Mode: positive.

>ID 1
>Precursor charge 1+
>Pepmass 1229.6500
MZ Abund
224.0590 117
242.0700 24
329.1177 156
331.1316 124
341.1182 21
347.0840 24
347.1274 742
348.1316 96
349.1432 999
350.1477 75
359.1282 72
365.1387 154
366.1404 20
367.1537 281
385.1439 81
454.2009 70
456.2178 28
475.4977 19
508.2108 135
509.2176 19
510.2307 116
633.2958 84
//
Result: Not annotated. Retention time: 311 s.

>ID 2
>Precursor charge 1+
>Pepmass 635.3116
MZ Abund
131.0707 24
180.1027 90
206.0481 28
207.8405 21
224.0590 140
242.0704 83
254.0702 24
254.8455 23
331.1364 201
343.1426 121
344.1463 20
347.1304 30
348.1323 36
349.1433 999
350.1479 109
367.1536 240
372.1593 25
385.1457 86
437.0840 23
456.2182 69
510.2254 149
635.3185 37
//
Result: No annotation. Retention time: 311 s.

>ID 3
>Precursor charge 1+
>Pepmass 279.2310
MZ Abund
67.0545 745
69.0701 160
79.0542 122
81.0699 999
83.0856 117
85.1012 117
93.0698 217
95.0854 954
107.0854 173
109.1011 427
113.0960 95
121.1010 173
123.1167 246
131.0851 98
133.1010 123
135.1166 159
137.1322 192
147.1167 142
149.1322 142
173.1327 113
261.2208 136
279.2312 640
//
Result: The ion is C18H31O2+. (p = 1.00). Retention time: 312 s.
Peaks:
  67.0545: C5H7+
  69.0701: C5H9+
  79.0542: C6H7+
  81.0699: C6H9+
  83.0856: C6H11+
  85.1012: C6H13+
  93.0698: C7H9+
  95.0854: C7H11+
  107.0854: C8H11+
  109.1011: C8H13+
  113.0960: C7H13O+
  121.1010: C9H13+
  123.1167: C9H15+
  131.0851: C10H11+
  133.1010: C10H13+
  135.1166: C10H15+
  137.1322: C10H17+
  147.1167: C11H15+
  149.1322: C11H17+
  261.2208: C18H29O+ loss of H2O
  279.2312: C18H31O2+ (precursor)

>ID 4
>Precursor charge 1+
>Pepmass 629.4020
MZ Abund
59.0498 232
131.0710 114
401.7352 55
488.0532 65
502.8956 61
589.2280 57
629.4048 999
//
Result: Unknown. Retention time: 314 s.

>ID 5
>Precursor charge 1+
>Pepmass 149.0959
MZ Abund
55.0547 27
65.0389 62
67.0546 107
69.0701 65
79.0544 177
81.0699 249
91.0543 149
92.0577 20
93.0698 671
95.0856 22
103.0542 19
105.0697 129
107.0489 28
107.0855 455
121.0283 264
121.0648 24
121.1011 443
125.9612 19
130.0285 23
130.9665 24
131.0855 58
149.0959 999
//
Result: The ion is C10H13O+. (p = 1.00). Retention time: 318 s.
Peaks:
  55.0547: C4H7+ loss of C6H6O
  65.0389: C5H5+ loss of C5H8O
  67.0546: C5H7+ loss of C5H6O
  69.0701: C5H9+ loss of C5H4O
  79.0544: C6H7+ loss of C4H6O
  81.0699: C6H9+ loss of C4H4O
  91.0543: C7H7+ loss of C3H6O
  93.0698: C7H9+ loss of C3H4O
  105.0697: C8H9+ loss of C2H4O
  107.0489: C7H7O+ loss of C3H6
  107.0855: C8H11+ loss of C2H2O
  121.1011: C9H13+ loss of CO
  131.0855: C10H11+ loss of H2O
  149.0959: C10H13O+ (precursor)

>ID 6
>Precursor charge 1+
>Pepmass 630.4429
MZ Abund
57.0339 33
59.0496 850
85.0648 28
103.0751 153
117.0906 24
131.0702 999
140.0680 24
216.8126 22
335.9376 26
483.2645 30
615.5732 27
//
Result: Likely formula C30H60O12 ([M+NH4]+, ion C30H64NO12+). (p = 0.95). Retention time: 318 s.
Structure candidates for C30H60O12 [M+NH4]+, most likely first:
  CC(O)COC(C)COC(C)COC(C)COC(C)COC(C)COC(C)COC(C)COC(C)COC(C)C(=O)O (in silico), p=0.11
  CC(O)COC(C)COC(C)COC(C)COC(C)COC(C)COC(C)COC(C)COC(C)COCCC(=O)O, p=0.04
  other, p=0.85
Peaks:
  59.0496: C3H7O+
  103.0751: C5H11O2+
  131.0702: C6H11O3+

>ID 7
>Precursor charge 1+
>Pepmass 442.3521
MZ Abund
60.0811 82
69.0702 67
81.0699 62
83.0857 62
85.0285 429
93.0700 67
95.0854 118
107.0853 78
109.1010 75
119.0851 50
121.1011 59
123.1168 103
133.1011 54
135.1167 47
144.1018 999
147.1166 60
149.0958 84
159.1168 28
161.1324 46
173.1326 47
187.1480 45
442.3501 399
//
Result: Fragments are those of a acylcarnitine. Mass fits CAR 18:1;O, C25H47NO5, as [M+H]+. Retention time: 320 s.
Peaks:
  60.0811: C3H10N+
  69.0702: C5H9+
  81.0699: C6H9+
  83.0857: C6H11+
  85.0285: C4H5O2+
  93.0700: C7H9+
  95.0854: C7H11+
  107.0853: C8H11+
  109.1010: C8H13+
  119.0851: C9H11+
  121.1011: C9H13+
  123.1168: C9H15+
  133.1011: C10H13+
  135.1167: C10H15+
  144.1018: C7H14NO2+
  147.1166: C11H15+
  149.0958: C10H13O+
  161.1324: C12H17+
  173.1326: C13H17+
  187.1480: C14H19+
  442.3501: C25H48NO5+ (precursor)

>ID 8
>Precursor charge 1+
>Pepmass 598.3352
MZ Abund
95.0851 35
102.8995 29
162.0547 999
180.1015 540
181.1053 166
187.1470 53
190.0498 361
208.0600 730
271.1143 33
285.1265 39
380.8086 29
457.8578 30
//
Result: No annotation. Retention time: 321 s.

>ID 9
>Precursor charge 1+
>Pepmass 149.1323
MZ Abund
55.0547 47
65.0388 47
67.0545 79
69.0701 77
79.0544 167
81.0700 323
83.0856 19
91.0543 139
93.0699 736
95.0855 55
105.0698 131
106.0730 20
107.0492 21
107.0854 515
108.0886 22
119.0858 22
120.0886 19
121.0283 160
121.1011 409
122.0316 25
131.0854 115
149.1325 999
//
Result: The ion is C11H17+. (p = 1.00). Retention time: 322 s.
Peaks:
  55.0547: C4H7+ loss of C7H10
  65.0388: C5H5+ loss of C6H12
  67.0545: C5H7+ loss of C6H10
  69.0701: C5H9+ loss of C6H8
  79.0544: C6H7+ loss of C5H10
  81.0700: C6H9+ loss of C5H8
  91.0543: C7H7+ loss of C4H10
  93.0699: C7H9+ loss of C4H8
  95.0855: C7H11+ loss of C4H6
  105.0698: C8H9+ loss of C3H8
  107.0854: C8H11+ loss of C3H6
  121.1011: C9H13+ loss of C2H4
  149.1325: C11H17+ (precursor)

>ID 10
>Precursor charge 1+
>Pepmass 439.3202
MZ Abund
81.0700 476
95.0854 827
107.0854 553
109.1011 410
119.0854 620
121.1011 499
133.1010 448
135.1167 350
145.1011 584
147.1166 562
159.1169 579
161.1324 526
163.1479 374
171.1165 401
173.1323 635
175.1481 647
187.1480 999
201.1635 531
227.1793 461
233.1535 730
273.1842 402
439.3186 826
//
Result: Level 3: related to the [M+H-H2O]+ ion of a known compound, CC(=CCCC(C)C1CCC2(C)C3=CCC4C(C)(C)C(=O)CCC4(C)C3CCC12C)C(=O)O, with +O -CH2 (+1.9793 Da). That gives C29H43O3+. Treat the relationship as a lead only. Retention time: 322 s.
Peaks:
  81.0700: C6H9+
  95.0854: C7H11+
  107.0854: C8H11+
  109.1011: C8H13+
  119.0854: C9H11+
  121.1011: C9H13+
  133.1010: C10H13+
  135.1167: C10H15+
  145.1011: C11H13+
  147.1166: C11H15+
  159.1169: C12H15+
  161.1324: C12H17+
  163.1479: C12H19+
  171.1165: C13H15+
  173.1323: C13H17+
  175.1481: C13H19+
  187.1480: C14H19+
  201.1635: C15H21+
  439.3186: C29H43O3+ (precursor)

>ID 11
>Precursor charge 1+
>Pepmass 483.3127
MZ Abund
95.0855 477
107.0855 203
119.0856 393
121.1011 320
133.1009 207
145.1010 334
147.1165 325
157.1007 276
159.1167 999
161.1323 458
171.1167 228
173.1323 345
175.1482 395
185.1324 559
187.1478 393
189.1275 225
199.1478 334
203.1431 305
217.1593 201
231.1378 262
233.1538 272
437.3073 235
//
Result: The ion is C30H43O5+. (p = 0.99). Retention time: 322 s.
Peaks:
  95.0855: C7H11+
  107.0855: C8H11+
  119.0856: C9H11+
  121.1011: C9H13+
  133.1009: C10H13+
  145.1010: C11H13+
  147.1165: C11H15+
  157.1007: C12H13+
  159.1167: C12H15+
  161.1323: C12H17+
  171.1167: C13H15+
  173.1323: C13H17+
  175.1482: C13H19+
  185.1324: C14H17+
  187.1478: C14H19+
  189.1275: C13H17O+
  199.1478: C15H19+
  203.1431: C14H19O+
  217.1593: C15H21O+
  231.1378: C15H19O2+
  233.1538: C15H21O2+

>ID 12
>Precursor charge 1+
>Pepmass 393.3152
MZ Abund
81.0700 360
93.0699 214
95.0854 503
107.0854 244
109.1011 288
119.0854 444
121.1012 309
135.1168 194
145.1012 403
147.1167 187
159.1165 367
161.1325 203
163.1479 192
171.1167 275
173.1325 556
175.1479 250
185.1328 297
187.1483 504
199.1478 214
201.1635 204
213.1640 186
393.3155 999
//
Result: The ion is C28H41O+. (p = 0.99). Retention time: 322 s.
Peaks:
  81.0700: C6H9+
  93.0699: C7H9+
  95.0854: C7H11+
  107.0854: C8H11+
  109.1011: C8H13+
  119.0854: C9H11+
  121.1012: C9H13+
  135.1168: C10H15+
  145.1012: C11H13+
  147.1167: C11H15+
  159.1165: C12H15+
  161.1325: C12H17+
  163.1479: C12H19+
  171.1167: C13H15+
  173.1325: C13H17+
  175.1479: C13H19+
  185.1328: C14H17+
  187.1483: C14H19+
  199.1478: C15H19+
  201.1635: C15H21+
  213.1640: C16H21+
  393.3155: C28H41O+ (precursor)

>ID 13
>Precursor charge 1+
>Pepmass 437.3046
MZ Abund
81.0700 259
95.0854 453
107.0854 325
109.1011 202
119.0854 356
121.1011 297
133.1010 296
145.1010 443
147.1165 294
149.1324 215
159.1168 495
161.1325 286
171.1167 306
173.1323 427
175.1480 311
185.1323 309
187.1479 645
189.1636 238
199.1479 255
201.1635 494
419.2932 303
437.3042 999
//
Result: Level 3: related to the [M+H-H2O]+ ion of enoxolone, CC1(C(=O)O)CCC2(C)CCC3(C)C(=CC(=O)C4C5(C)CCC(O)C(C)(C)C5CCC43C)C2C1, with -CH4 (-16.0313 Da). Ion formula C29H41O3+. The scaffold is a hypothesis. May be an in-source fragment of scan 11. Retention time: 323 s.
Peaks:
  81.0700: C6H9+
  95.0854: C7H11+
  107.0854: C8H11+
  109.1011: C8H13+
  119.0854: C9H11+
  121.1011: C9H13+
  133.1010: C10H13+
  145.1010: C11H13+
  147.1165: C11H15+
  149.1324: C11H17+
  159.1168: C12H15+
  161.1325: C12H17+
  171.1167: C13H15+
  173.1323: C13H17+
  175.1480: C13H19+
  185.1323: C14H17+
  187.1479: C14H19+
  189.1636: C14H21+
  199.1479: C15H19+
  201.1635: C15H21+
  419.2932: C29H39O2+ loss of H2O
  437.3042: C29H41O3+ (precursor)

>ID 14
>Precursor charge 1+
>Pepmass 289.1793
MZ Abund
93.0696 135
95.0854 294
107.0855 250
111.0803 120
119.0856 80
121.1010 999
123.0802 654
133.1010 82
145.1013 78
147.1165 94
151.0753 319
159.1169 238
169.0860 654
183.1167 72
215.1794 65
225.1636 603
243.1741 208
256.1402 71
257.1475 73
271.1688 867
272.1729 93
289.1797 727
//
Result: The ion is C18H25O3+. (p = 0.99). Retention time: 323 s.
Peaks:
  93.0696: C7H9+
  95.0854: C7H11+
  107.0855: C8H11+
  111.0803: C7H11O+
  119.0856: C9H11+
  121.1010: C9H13+
  123.0802: C8H11O+
  133.1010: C10H13+
  145.1013: C11H13+
  147.1165: C11H15+
  151.0753: C9H11O2+
  159.1169: C12H15+
  169.0860: C9H13O3+
  183.1167: C14H15+
  215.1794: C16H23+ loss of C2H2O3
  225.1636: C17H21+ loss of CH2O2 + H2O
  243.1741: C17H23O+ loss of CH2O2
  271.1688: C18H23O2+ loss of H2O
  289.1797: C18H25O3+ (precursor)

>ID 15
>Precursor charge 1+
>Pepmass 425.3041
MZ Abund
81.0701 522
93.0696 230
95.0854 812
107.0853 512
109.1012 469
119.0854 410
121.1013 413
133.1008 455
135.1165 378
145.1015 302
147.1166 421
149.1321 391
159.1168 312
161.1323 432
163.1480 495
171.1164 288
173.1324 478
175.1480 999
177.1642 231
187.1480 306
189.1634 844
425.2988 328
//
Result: Level 3: related to the [M+H-H2O]+ ion of enoxolone, CC1(C(=O)O)CCC2(C)CCC3(C)C(=CC(=O)C4C5(C)CCC(O)C(C)(C)C5CCC43C)C2C1, with -C2H4 (-28.0313 Da). That gives C28H41O3+. The link is tentative. Retention time: 324 s.
Peaks:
  81.0701: C6H9+
  93.0696: C7H9+
  95.0854: C7H11+
  107.0853: C8H11+
  109.1012: C8H13+
  119.0854: C9H11+
  121.1013: C9H13+
  133.1008: C10H13+
  135.1165: C10H15+
  145.1015: C11H13+
  147.1166: C11H15+
  149.1321: C11H17+
  159.1168: C12H15+
  161.1323: C12H17+
  163.1480: C12H19+
  171.1164: C13H15+
  173.1324: C13H17+
  175.1480: C13H19+
  187.1480: C14H19+
  189.1634: C14H21+

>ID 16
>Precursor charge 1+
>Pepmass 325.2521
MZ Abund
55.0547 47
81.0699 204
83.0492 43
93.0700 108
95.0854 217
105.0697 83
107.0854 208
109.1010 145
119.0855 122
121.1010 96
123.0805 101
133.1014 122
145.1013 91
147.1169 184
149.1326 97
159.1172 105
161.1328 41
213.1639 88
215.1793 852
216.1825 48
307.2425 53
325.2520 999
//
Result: The ion is C23H33O+. (p = 0.99). Retention time: 325 s.
Peaks:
  55.0547: C4H7+
  81.0699: C6H9+
  83.0492: C5H7O+
  93.0700: C7H9+
  95.0854: C7H11+
  105.0697: C8H9+
  107.0854: C8H11+
  109.1010: C8H13+
  119.0855: C9H11+
  121.1010: C9H13+
  123.0805: C8H11O+
  133.1014: C10H13+
  145.1013: C11H13+
  147.1169: C11H15+
  149.1326: C11H17+
  159.1172: C12H15+
  161.1328: C12H17+
  213.1639: C16H21+
  215.1793: C16H23+
  307.2425: C23H31+ loss of H2O
  325.2520: C23H33O+ (precursor)

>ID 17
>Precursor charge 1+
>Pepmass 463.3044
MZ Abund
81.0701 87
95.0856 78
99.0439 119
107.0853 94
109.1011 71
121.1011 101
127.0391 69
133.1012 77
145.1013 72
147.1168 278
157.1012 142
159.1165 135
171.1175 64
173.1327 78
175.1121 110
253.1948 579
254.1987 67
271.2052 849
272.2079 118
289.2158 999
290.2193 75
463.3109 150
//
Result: The ion is C27H43O6+. Class: Steroids and steroid derivatives. (p = 0.97). Retention time: 327 s.
Peaks:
  81.0701: C6H9+
  95.0856: C7H11+
  99.0439: C5H7O2+
  107.0853: C8H11+
  109.1011: C8H13+
  121.1011: C9H13+
  127.0391: C6H7O3+
  133.1012: C10H13+
  145.1013: C11H13+
  147.1168: C11H15+
  157.1012: C12H13+
  159.1165: C12H15+
  171.1175: C13H15+
  173.1327: C13H17+
  175.1121: C12H15O+
  253.1948: C19H25+
  271.2052: C19H27O+
  289.2158: C19H29O2+

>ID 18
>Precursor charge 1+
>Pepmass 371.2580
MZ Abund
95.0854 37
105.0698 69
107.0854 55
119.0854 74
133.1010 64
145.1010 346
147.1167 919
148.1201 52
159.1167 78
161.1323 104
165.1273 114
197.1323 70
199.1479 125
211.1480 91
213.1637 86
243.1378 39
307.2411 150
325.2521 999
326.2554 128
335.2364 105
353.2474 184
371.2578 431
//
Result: The ion is C24H35O3+. Class: Steroids and steroid derivatives. (p = 1.00). Retention time: 330 s.
Peaks:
  105.0698: C8H9+
  107.0854: C8H11+
  119.0854: C9H11+
  133.1010: C10H13+
  145.1010: C11H13+
  147.1167: C11H15+
  159.1167: C12H15+
  161.1323: C12H17+
  165.1273: C11H17O+
  197.1323: C15H17+
  199.1479: C15H19+
  211.1480: C16H19+
  213.1637: C16H21+
  307.2411: C23H31+ loss of CH2O2 + H2O
  325.2521: C23H33O+ loss of CH2O2
  335.2364: C24H31O+ loss of 2 H2O
  353.2474: C24H33O2+ loss of H2O
  371.2578: C24H35O3+ (precursor)

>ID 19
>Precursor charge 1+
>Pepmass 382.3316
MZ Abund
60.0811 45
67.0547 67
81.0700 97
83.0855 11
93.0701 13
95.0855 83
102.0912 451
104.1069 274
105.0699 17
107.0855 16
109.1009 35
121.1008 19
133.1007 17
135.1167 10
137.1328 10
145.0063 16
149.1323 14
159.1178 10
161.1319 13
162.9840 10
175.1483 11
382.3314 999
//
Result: The ion is C23H44NO3+. (p = 1.00). Retention time: 332 s.
Peaks:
  60.0811: C3H10N+
  67.0547: C5H7+
  81.0700: C6H9+
  95.0855: C7H11+
  102.0912: C5H12NO+
  104.1069: C5H14NO+
  109.1009: C8H13+
  121.1008: C9H13+
  382.3314: C23H44NO3+ (precursor)

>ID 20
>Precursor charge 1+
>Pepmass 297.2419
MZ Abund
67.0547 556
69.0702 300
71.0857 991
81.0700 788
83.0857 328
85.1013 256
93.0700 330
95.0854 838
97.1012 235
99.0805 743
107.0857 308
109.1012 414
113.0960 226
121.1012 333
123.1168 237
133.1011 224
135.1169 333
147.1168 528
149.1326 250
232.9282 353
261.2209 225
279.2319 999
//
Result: The ion is C18H33O3+. (p = 1.00). Retention time: 334 s.
Peaks:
  67.0547: C5H7+
  69.0702: C5H9+
  71.0857: C5H11+
  81.0700: C6H9+
  83.0857: C6H11+
  85.1013: C6H13+
  93.0700: C7H9+
  95.0854: C7H11+
  97.1012: C7H13+
  99.0805: C6H11O+
  107.0857: C8H11+
  109.1012: C8H13+
  113.0960: C7H13O+
  121.1012: C9H13+
  123.1168: C9H15+
  133.1011: C10H13+
  135.1169: C10H15+
  147.1168: C11H15+
  149.1326: C11H17+
  261.2209: C18H29O+ loss of 2 H2O
  279.2319: C18H31O2+ loss of H2O

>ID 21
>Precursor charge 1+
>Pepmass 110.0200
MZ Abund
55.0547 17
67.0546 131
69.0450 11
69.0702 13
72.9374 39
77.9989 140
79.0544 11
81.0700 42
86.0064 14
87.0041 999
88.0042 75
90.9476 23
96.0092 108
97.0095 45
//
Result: Unassigned. Retention time: 334 s.

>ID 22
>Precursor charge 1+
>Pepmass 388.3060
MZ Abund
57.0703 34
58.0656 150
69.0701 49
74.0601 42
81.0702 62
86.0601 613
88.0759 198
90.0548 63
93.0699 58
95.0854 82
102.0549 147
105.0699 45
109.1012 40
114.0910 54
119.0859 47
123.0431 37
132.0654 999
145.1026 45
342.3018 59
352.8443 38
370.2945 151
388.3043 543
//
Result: Likely formula C21H41NO5 ([M+H]+, ion C21H42NO5+). (p = 0.82). Retention time: 337 s.
Peaks:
  58.0656: C3H8N+
  69.0701: C5H9+
  74.0601: C3H8NO+
  81.0702: C6H9+
  86.0601: C4H8NO+
  88.0759: C4H10NO+
  90.0548: C3H8NO2+
  93.0699: C7H9+
  95.0854: C7H11+
  102.0549: C4H8NO2+
  105.0699: C8H9+
  114.0910: C6H12NO+
  119.0859: C9H11+
  132.0654: C5H10NO3+
  370.2945: C21H40NO4+ loss of H2O
  388.3043: C21H42NO5+ (precursor)

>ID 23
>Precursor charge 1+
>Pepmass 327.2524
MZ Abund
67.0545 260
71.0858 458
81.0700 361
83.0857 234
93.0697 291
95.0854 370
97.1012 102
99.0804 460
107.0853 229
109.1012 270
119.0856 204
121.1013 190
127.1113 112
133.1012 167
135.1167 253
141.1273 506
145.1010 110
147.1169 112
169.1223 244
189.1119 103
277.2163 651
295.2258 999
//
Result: Likely formula C19H34O4 ([M+H]+, ion C19H35O4+). Class: Fatty Acyls. (p = 0.98). Retention time: 338 s.
Structure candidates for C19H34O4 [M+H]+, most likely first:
  CCCCCC(=O)CCCC(=O)CCCCCCCC(=O)OC (in silico), p=0.12
  other, p=0.88
Peaks:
  67.0545: C5H7+
  71.0858: C5H11+
  81.0700: C6H9+
  83.0857: C6H11+
  93.0697: C7H9+
  95.0854: C7H11+
  97.1012: C7H13+
  99.0804: C6H11O+
  107.0853: C8H11+
  109.1012: C8H13+
  119.0856: C9H11+
  121.1013: C9H13+
  127.1113: C8H15O+
  133.1012: C10H13+
  135.1167: C10H15+
  141.1273: C9H17O+
  145.1010: C11H13+
  147.1169: C11H15+
  169.1223: C10H17O2+
  189.1119: C9H17O4+
  277.2163: C18H29O2+ loss of CH6O2
  295.2258: C18H31O3+ loss of CH4O

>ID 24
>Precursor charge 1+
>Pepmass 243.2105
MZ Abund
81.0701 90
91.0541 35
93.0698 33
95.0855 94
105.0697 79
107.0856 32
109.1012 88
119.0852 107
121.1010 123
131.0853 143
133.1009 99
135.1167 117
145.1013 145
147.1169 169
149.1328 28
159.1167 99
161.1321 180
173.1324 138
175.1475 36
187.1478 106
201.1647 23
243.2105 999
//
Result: The ion is C18H27+. (p = 1.00). Retention time: 338 s.
Peaks:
  81.0701: C6H9+
  91.0541: C7H7+
  93.0698: C7H9+
  95.0855: C7H11+
  105.0697: C8H9+
  107.0856: C8H11+
  109.1012: C8H13+
  119.0852: C9H11+
  121.1010: C9H13+
  131.0853: C10H11+
  133.1009: C10H13+
  135.1167: C10H15+
  145.1013: C11H13+ loss of C7H14
  147.1169: C11H15+ loss of C7H12
  149.1328: C11H17+ loss of C7H10
  159.1167: C12H15+ loss of C6H12
  161.1321: C12H17+ loss of C6H10
  173.1324: C13H17+ loss of C5H10
  175.1475: C13H19+ loss of C5H8
  187.1478: C14H19+ loss of C4H8
  243.2105: C18H27+ (precursor)

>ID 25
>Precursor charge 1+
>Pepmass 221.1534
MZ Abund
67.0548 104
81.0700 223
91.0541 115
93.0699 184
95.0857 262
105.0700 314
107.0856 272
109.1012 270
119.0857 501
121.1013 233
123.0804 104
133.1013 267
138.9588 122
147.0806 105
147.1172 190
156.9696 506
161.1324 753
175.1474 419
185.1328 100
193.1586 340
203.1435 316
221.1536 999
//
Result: The ion is C14H21O2+. (p = 1.00). Retention time: 340 s.
Peaks:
  67.0548: C5H7+
  81.0700: C6H9+
  91.0541: C7H7+
  93.0699: C7H9+
  95.0857: C7H11+
  105.0700: C8H9+
  107.0856: C8H11+
  109.1012: C8H13+
  119.0857: C9H11+
  121.1013: C9H13+
  123.0804: C8H11O+ loss of C6H10O
  133.1013: C10H13+ loss of C4H8O2
  147.0806: C10H11O+ loss of C4H10O
  147.1172: C11H15+ loss of C3H6O2
  161.1324: C12H17+ loss of C2H4O2
  175.1474: C13H19+ loss of CH2O2
  185.1328: C14H17+ loss of 2 H2O
  193.1586: C13H21O+ loss of CO
  203.1435: C14H19O+ loss of H2O
  221.1536: C14H21O2+ (precursor)

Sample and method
Species: Mus musculus
MS platform: Q Exactive
Preparation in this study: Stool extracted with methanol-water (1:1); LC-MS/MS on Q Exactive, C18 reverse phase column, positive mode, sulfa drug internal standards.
Sample: material: stool; sleep: ad libitum; time: surgery; strain: C57BL/6N; method: C18 reverse phase, positive mode, Q Exactive; treatment: BBS (control); extract: methanol-water (1:1); latitude and longitude as deposited: 42.06 N, 87.67 W
Project: ONR Primary - Stool
MassIVE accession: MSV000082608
